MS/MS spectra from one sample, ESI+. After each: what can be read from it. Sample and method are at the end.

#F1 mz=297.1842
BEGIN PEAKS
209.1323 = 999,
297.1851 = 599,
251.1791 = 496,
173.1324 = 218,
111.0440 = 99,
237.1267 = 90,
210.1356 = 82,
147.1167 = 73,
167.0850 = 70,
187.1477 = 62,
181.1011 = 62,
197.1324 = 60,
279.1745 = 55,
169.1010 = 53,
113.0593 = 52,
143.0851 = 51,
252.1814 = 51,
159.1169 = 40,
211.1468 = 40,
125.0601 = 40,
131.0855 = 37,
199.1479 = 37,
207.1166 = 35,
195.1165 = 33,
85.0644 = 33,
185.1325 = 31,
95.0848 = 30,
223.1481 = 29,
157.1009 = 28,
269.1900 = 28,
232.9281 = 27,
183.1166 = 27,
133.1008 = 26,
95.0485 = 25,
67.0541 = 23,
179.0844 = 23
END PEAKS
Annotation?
Likely formula C20H24O2 ([M+H]+, ion C20H25O2+). It comes off at 246 s.
Ranked candidates for C20H24O2 [M+H]+: CC(C)c1ccc2c(c1)CCC1C3=C(CCC21C)C(=O)OC3 44%; something else 56%
Fragment ions: 111.0440 C6H7O2+; 113.0593 C6H9O2+; 143.0851 C11H11+; 147.1167 C11H15+; 159.1169 C12H15+; 167.0850 C13H11+; 169.1010 C13H13+; 173.1324 C13H17+; 181.1011 C14H13+; 187.1477 C14H19+; 197.1324 C15H17+; 209.1323 C16H17+ loss of C4H8O2; 237.1267 C17H17O+ loss of C3H8O; 251.1791 C19H23+ loss of CH2O2; 279.1745 C20H23O+ loss of H2O; 297.1851 C20H25O2+ (precursor)

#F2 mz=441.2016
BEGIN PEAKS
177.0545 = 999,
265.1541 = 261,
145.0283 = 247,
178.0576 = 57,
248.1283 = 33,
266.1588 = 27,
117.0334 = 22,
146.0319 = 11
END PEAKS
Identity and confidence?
C24H28N2O6, seen as [M+H]+. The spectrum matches Diferuloyl putrescine, COc1cc(C=CC(=O)NCCCCNC(=O)C=Cc2ccc(O)c(OC)c2)ccc1O (MSI level 2). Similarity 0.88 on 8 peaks. It comes off at 228 s.
Fragment ions: 117.0334 C8H5O+; 145.0283 C9H5O2+; 177.0545 C10H9O3+ feruloyl acylium; 248.1283 C14H18NO3+ (piece *CCCCNC(=O)C=Cc1ccc(O)c(OC)c1); 265.1541 C14H21N2O3+ (piece *NCCCCNC(=O)C=Cc1ccc(O)c(OC)c1)

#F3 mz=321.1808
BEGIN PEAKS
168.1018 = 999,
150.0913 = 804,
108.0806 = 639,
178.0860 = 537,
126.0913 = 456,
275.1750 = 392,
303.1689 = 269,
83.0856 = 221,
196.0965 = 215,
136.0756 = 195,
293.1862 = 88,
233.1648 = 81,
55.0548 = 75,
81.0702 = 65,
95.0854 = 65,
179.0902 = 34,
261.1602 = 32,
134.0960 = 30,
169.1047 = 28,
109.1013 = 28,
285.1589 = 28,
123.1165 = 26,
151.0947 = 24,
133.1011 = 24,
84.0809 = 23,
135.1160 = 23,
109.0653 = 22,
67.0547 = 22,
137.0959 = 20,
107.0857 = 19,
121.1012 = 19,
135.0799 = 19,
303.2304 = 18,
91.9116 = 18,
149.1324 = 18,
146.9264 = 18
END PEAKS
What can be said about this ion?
Likely formula C17H24N2O4 ([M+H]+, ion C17H25N2O4+). It comes off at 221 s.
Fragment ions: 55.0548 C4H7+; 81.0702 C6H9+; 83.0856 C6H11+; 95.0854 C7H11+; 108.0806 C7H10N+; 126.0913 C7H12NO+; 136.0756 C8H10NO+; 150.0913 C9H12NO+; 168.1018 C9H14NO2+; 178.0860 C10H12NO2+; 196.0965 C10H14NO3+; 233.1648 C14H21N2O+ loss of C3H4O3; 275.1750 C16H23N2O2+ loss of CH2O2; 293.1862 C16H25N2O3+ loss of CO; 303.1689 C17H23N2O3+ loss of H2O

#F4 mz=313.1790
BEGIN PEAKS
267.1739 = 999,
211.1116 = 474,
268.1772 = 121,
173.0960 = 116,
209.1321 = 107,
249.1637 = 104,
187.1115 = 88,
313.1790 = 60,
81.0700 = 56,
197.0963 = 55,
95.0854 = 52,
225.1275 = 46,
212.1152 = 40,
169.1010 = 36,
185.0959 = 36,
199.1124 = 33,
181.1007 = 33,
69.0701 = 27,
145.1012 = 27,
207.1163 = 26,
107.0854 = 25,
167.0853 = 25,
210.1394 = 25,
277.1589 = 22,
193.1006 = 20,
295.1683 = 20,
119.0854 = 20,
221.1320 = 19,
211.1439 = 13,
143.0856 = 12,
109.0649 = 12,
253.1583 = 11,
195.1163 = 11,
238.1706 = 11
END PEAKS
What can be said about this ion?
The ion is C20H25O3+. It comes off at 229 s.
Fragment ions: 81.0700 C6H9+; 95.0854 C7H11+; 173.0960 C12H13O+; 187.1115 C13H15O+; 197.0963 C14H13O+; 209.1321 C16H17+; 211.1116 C15H15O+; 225.1275 C16H17O+ loss of C4H8O2; 249.1637 C19H21+ loss of CH2O2 + H2O; 267.1739 C19H23O+ loss of CH2O2; 313.1790 C20H25O3+ (precursor)

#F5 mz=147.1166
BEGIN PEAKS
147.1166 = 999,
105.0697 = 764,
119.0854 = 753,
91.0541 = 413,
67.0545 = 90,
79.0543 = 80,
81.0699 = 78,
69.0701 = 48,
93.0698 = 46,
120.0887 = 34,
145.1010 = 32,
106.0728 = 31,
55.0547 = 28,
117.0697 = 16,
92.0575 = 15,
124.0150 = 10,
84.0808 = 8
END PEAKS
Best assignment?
The ion is C11H15+. It comes off at 242 s.
Fragment ions: 67.0545 C5H7+ loss of C6H8; 69.0701 C5H9+ loss of C6H6; 79.0543 C6H7+ loss of C5H8; 81.0699 C6H9+ loss of C5H6; 91.0541 C7H7+ loss of C4H8; 93.0698 C7H9+ loss of C4H6; 105.0697 C8H9+ loss of C3H6; 119.0854 C9H11+ loss of C2H4; 147.1166 C11H15+ (precursor)

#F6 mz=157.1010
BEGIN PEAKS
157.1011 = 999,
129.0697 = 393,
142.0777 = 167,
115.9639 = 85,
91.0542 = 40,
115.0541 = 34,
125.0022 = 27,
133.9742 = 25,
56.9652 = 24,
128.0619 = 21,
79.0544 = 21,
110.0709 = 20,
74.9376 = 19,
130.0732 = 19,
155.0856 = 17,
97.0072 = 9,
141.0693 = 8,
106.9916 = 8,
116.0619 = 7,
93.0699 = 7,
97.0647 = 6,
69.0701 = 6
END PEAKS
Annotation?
The ion is C12H13+. It comes off at 244 s.
Fragment ions: 79.0544 C6H7+ loss of C6H6; 91.0542 C7H7+ loss of C5H6; 115.0541 C9H7+ loss of C3H6; 129.0697 C10H9+ loss of C2H4; 142.0777 C11H10+•; 157.1011 C12H13+ (precursor)

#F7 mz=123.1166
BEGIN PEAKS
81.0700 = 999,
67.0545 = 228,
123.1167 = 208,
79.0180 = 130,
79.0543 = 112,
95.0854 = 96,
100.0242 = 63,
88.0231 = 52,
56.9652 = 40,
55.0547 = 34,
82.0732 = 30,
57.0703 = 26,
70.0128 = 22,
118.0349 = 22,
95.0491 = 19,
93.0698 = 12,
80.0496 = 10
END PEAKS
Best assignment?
The ion is C9H15+. May be an in-source fragment. It comes off at 244 s.
Fragment ions: 67.0545 C5H7+ loss of C4H8; 79.0543 C6H7+ loss of C3H8; 81.0700 C6H9+ loss of C3H6; 95.0854 C7H11+ loss of C2H4; 123.1167 C9H15+ (precursor)

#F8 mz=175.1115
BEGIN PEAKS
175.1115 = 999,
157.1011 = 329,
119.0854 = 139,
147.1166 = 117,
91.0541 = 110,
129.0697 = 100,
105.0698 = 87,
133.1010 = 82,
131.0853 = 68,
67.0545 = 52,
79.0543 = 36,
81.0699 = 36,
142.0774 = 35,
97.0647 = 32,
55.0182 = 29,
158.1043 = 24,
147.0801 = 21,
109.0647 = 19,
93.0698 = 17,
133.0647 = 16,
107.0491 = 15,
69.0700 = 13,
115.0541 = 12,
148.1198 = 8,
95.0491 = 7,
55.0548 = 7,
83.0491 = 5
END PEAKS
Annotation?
The ion is C12H15O+. May be an in-source fragment. It comes off at 243 s.
Fragment ions: 55.0182 C3H3O+; 67.0545 C5H7+; 79.0543 C6H7+ loss of C6H8O; 81.0699 C6H9+ loss of C6H6O; 91.0541 C7H7+ loss of C5H8O; 93.0698 C7H9+ loss of C5H6O; 97.0647 C6H9O+ loss of C6H6; 105.0698 C8H9+ loss of C4H6O; 107.0491 C7H7O+ loss of C5H8; 109.0647 C7H9O+ loss of C5H6; 119.0854 C9H11+ loss of C3H4O; 129.0697 C10H9+ loss of C2H6O; 131.0853 C10H11+ loss of C2H4O; 133.0647 C9H9O+ loss of C3H6; 133.1010 C10H13+ loss of C2H2O; 142.0774 C11H10+•; 147.0801 C10H11O+ loss of C2H4; 147.1166 C11H15+ loss of CO; 157.1011 C12H13+ loss of H2O; 175.1115 C12H15O+ (precursor)

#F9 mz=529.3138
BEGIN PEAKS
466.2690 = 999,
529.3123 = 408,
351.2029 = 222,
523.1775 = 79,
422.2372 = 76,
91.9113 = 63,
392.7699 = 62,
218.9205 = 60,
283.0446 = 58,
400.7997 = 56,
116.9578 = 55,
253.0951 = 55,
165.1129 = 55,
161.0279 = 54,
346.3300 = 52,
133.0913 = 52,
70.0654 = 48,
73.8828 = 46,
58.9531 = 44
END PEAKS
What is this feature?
No confident match or formula. It comes off at 234 s.

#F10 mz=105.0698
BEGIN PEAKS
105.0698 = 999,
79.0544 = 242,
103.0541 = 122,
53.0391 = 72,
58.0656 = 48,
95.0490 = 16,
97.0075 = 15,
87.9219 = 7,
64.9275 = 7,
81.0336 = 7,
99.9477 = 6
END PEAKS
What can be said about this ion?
The ion is C8H9+. It comes off at 244 s.
Fragment ions: 53.0391 C4H5+ loss of C4H4; 79.0544 C6H7+ loss of C2H2; 105.0698 C8H9+ (precursor)

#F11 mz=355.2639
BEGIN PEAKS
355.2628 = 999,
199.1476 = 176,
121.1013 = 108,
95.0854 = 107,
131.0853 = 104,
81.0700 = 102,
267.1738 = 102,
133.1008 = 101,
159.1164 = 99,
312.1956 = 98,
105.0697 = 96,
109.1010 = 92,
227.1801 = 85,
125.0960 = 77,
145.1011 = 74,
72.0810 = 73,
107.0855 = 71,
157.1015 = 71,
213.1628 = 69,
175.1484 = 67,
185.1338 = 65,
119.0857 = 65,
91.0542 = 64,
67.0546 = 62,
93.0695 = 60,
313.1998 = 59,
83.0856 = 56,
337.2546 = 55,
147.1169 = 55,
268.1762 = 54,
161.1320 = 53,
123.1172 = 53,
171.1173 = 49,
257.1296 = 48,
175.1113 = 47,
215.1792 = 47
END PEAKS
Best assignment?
The ion is C24H35O2+. It comes off at 230 s.
Ranked candidates for C24H38O4 [M+H-2H2O]+: Apocholic acid, CC(CCC(=O)O)C1CCC2=C3CCC4CC(O)CCC4(C)C3CC(O)C21C 15%; 7alpha-hydroxy-3-oxo-5beta-cholan-24-oate, CC(CCC(=O)O)C1CCC2C3C(O)CC4CC(=O)CCC4(C)C3CCC12C 6%; CC(CCC(=O)O)C1CCC2C3CC(=O)C4CC(O)CCC4(C)C3CCC12C 6%; something else 73%
Fragment ions: 67.0546 C5H7+; 81.0700 C6H9+; 83.0856 C6H11+; 91.0542 C7H7+; 93.0695 C7H9+; 95.0854 C7H11+; 105.0697 C8H9+; 107.0855 C8H11+; 109.1010 C8H13+; 119.0857 C9H11+; 121.1013 C9H13+; 123.1172 C9H15+; 125.0960 C8H13O+; 131.0853 C10H11+; 133.1008 C10H13+; 145.1011 C11H13+; 147.1169 C11H15+; 157.1015 C12H13+; 159.1164 C12H15+; 161.1320 C12H17+; 171.1173 C13H15+; 175.1113 C12H15O+; 175.1484 C13H19+; 199.1476 C15H19+; 213.1628 C16H21+; 215.1792 C16H23+; 227.1801 C17H23+; 267.1738 C19H23O+ loss of C5H12O; 355.2628 C24H35O2+ (precursor)

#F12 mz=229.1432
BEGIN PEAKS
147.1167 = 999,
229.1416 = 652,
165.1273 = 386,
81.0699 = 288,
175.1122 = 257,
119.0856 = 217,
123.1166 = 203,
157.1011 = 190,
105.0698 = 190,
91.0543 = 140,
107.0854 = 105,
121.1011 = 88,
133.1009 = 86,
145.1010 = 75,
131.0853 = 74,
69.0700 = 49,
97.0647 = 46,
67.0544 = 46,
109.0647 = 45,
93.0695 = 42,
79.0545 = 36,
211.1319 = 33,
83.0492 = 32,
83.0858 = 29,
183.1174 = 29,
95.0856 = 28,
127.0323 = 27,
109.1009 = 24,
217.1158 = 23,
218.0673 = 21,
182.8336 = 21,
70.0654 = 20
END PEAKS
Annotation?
[M+H]+ of C12H20O4. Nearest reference: FA 12:2;O2; the fit is partial. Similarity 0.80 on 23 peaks. It comes off at 242 s.
Fragment ions: 67.0544 C5H7+; 69.0700 C5H9+; 79.0545 C6H7+; 81.0699 C6H9+; 83.0492 C5H7O+; 83.0858 C6H11+; 91.0543 C7H7+; 93.0695 C7H9+; 95.0856 C7H11+; 97.0647 C6H9O+; 105.0698 C8H9+; 107.0854 C8H11+; 109.0647 C7H9O+; 109.1009 C8H13+; 119.0856 C9H11+; 121.1011 C9H13+; 123.1166 C9H15+; 131.0853 C10H11+ loss of C2H10O4; 133.1009 C10H13+ loss of C2H8O4; 147.1167 C11H15+ loss of CH6O4; 157.1011 C12H13+ loss of H8O4; 165.1273 C11H17O+ loss of CH2O2 + H2O; 175.1122 C12H15O+ loss of 3 H2O; 229.1416 C12H21O4+ (precursor)

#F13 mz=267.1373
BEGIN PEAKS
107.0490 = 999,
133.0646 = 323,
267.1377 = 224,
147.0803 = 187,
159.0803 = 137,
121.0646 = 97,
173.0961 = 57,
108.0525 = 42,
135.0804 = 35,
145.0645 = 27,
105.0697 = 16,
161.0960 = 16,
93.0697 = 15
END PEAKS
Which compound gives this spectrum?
The ion is C18H19O2+. It comes off at 221 s.
Fragment ions: 107.0490 C7H7O+; 121.0646 C8H9O+; 133.0646 C9H9O+; 147.0803 C10H11O+; 159.0803 C11H11O+; 173.0961 C12H13O+ loss of C6H6O; 267.1377 C18H19O2+ (precursor)

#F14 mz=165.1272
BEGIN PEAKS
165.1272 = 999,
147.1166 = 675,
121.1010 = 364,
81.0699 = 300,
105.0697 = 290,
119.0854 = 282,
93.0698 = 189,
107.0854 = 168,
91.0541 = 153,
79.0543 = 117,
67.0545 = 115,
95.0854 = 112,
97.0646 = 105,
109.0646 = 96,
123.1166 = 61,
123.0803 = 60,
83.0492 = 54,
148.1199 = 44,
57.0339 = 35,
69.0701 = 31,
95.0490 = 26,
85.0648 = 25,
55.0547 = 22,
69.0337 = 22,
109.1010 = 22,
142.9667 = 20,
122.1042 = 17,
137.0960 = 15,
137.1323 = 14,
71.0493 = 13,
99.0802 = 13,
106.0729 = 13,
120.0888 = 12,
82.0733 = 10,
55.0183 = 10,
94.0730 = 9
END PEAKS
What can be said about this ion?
The ion is C11H17O+. Likely class: Organooxygen compounds. May be an in-source fragment. It comes off at 243 s.
Fragment ions: 57.0339 C3H5O+; 67.0545 C5H7+ loss of C6H10O; 69.0701 C5H9+ loss of C6H8O; 79.0543 C6H7+ loss of C5H10O; 81.0699 C6H9+ loss of C5H8O; 83.0492 C5H7O+ loss of C6H10; 91.0541 C7H7+ loss of C4H10O; 93.0698 C7H9+ loss of C4H8O; 95.0854 C7H11+ loss of C4H6O; 97.0646 C6H9O+ loss of C5H8; 105.0697 C8H9+ loss of C3H8O; 107.0854 C8H11+ loss of C3H6O; 109.0646 C7H9O+ loss of C4H8; 119.0854 C9H11+ loss of C2H6O; 121.1010 C9H13+ loss of C2H4O; 123.0803 C8H11O+ loss of C3H6; 123.1166 C9H15+ loss of C2H2O; 147.1166 C11H15+ loss of H2O; 165.1272 C11H17O+ (precursor)

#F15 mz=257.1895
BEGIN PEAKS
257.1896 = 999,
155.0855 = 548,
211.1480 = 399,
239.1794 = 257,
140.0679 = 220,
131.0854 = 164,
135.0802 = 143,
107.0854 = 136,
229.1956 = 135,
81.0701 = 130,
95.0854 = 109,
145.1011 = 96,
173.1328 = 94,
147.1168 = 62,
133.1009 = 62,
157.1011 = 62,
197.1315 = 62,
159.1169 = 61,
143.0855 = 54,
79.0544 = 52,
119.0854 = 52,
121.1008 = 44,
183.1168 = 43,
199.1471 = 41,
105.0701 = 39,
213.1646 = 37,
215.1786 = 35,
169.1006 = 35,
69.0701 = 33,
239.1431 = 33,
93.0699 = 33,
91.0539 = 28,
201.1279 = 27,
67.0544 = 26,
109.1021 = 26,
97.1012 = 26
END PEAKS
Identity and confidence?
The ion is C18H25O+. It comes off at 235 s.
Fragment ions: 67.0544 C5H7+; 69.0701 C5H9+; 79.0544 C6H7+; 81.0701 C6H9+; 91.0539 C7H7+; 93.0699 C7H9+; 95.0854 C7H11+; 97.1012 C7H13+; 105.0701 C8H9+; 107.0854 C8H11+; 109.1021 C8H13+; 119.0854 C9H11+; 121.1008 C9H13+; 131.0854 C10H11+; 133.1009 C10H13+; 135.0802 C9H11O+; 143.0855 C11H11+; 145.1011 C11H13+; 147.1168 C11H15+; 155.0855 C12H11+; 157.1011 C12H13+; 159.1169 C12H15+ loss of C6H10O; 169.1006 C13H13+ loss of C5H12O; 173.1328 C13H17+ loss of C5H8O; 183.1168 C14H15+ loss of C4H10O; 197.1315 C15H17+ loss of C3H8O; 199.1471 C15H19+ loss of C3H6O; 201.1279 C14H17O+ loss of C4H8; 211.1480 C16H19+ loss of C2H6O; 213.1646 C16H21+ loss of C2H4O; 215.1786 C16H23+ loss of C2H2O; 229.1956 C17H25+ loss of CO; 239.1794 C18H23+ loss of H2O; 257.1896 C18H25O+ (precursor)

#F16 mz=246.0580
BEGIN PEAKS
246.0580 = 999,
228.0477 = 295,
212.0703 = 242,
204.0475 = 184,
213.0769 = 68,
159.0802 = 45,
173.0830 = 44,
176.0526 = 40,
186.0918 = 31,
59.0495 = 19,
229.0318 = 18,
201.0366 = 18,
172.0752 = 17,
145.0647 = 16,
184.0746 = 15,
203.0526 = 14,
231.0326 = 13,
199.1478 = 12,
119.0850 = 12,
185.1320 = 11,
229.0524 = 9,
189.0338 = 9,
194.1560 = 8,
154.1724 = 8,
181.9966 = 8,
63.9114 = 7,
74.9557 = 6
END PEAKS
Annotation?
Likely formula C13H11NO2S ([M+H]+, ion C13H12NO2S+). It comes off at 235 s.
Fragment ions: 59.0495 C3H7O+; 145.0647 C10H9O+; 159.0802 C11H11O+ loss of C2HNOS; 172.0752 C11H10NO+ loss of C2H2OS; 173.0830 C11H11NO+•; 176.0526 C10H10NS+ loss of C3H2O2; 186.0918 C12H12NO+ loss of COS; 201.0366 C12H9OS+ loss of CH3NO; 203.0526 C12H11OS+ loss of HNCO; 204.0475 C11H10NOS+ loss of C2H2O; 212.0703 C13H10NO2+ loss of H2S; 228.0477 C13H10NOS+ loss of H2O; 229.0318 C13H9O2S+ loss of NH3; 246.0580 C13H12NO2S+ (precursor)

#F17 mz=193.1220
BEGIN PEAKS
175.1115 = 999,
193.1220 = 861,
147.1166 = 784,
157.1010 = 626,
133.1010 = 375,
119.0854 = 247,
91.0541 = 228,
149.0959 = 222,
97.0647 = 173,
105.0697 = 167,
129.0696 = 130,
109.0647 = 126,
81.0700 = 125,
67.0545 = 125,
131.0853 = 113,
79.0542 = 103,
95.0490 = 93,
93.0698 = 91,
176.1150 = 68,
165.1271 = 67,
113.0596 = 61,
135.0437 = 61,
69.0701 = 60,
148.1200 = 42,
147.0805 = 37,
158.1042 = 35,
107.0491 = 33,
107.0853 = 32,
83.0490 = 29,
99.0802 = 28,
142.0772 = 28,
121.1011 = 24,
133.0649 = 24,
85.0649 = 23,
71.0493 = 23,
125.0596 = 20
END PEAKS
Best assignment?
The ion is C12H17O2+. It comes off at 243 s.
Fragment ions: 67.0545 C5H7+; 69.0701 C5H9+; 79.0542 C6H7+; 81.0700 C6H9+; 91.0541 C7H7+; 93.0698 C7H9+; 95.0490 C6H7O+ loss of C6H10O; 97.0647 C6H9O+ loss of C6H8O; 105.0697 C8H9+ loss of C4H8O2; 109.0647 C7H9O+ loss of C5H8O; 113.0596 C6H9O2+ loss of C6H8; 119.0854 C9H11+ loss of C3H6O2; 129.0696 C10H9+ loss of C2H8O2; 131.0853 C10H11+ loss of C2H6O2; 133.1010 C10H13+ loss of C2H4O2; 135.0437 C8H7O2+ loss of C4H10; 147.1166 C11H15+ loss of CH2O2; 149.0959 C10H13O+ loss of C2H4O; 157.1010 C12H13+ loss of 2 H2O; 165.1271 C11H17O+ loss of CO; 175.1115 C12H15O+ loss of H2O; 193.1220 C12H17O2+ (precursor)

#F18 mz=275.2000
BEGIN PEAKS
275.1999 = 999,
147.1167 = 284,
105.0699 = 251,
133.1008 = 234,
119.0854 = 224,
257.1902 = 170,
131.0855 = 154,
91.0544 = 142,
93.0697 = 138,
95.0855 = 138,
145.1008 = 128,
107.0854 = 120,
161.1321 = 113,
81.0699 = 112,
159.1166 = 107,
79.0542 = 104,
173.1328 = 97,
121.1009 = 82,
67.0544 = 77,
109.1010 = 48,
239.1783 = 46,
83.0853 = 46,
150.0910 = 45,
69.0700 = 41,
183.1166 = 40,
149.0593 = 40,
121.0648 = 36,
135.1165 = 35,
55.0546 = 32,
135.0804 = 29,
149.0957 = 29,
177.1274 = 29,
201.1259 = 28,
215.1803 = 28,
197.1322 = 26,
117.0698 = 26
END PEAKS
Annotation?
The ion is C18H27O2+. It comes off at 238 s.
Fragment ions: 55.0546 C4H7+; 67.0544 C5H7+; 69.0700 C5H9+; 79.0542 C6H7+; 81.0699 C6H9+; 83.0853 C6H11+; 91.0544 C7H7+; 93.0697 C7H9+; 95.0855 C7H11+; 105.0699 C8H9+; 107.0854 C8H11+; 109.1010 C8H13+; 117.0698 C9H9+; 119.0854 C9H11+; 121.0648 C8H9O+; 121.1009 C9H13+; 131.0855 C10H11+; 133.1008 C10H13+; 135.0804 C9H11O+; 135.1165 C10H15+; 145.1008 C11H13+; 147.1167 C11H15+; 149.0593 C9H9O2+; 149.0957 C10H13O+; 159.1166 C12H15+; 161.1321 C12H17+; 173.1328 C13H17+; 177.1274 C12H17O+ loss of C6H10O; 197.1322 C15H17+ loss of C3H10O2; 215.1803 C16H23+ loss of C2H4O2; 239.1783 C18H23+ loss of 2 H2O; 257.1902 C18H25O+ loss of H2O; 275.1999 C18H27O2+ (precursor)

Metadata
Sample origin: Mus musculus
MS platform: Q Exactive
Sample: time: surgery; method: C18 reverse phase, positive mode, Q Exactive; treatment: BBS (control); latitude and longitude as deposited: 42.06 N, 87.67 W; material: stool; sleep: ad libitum; strain: C57BL/6N; extract: methanol-water (1:1)
Dataset: ONR Primary - Stool
Keywords: sleep, GNPS, ONR, Stool, Metabolomics
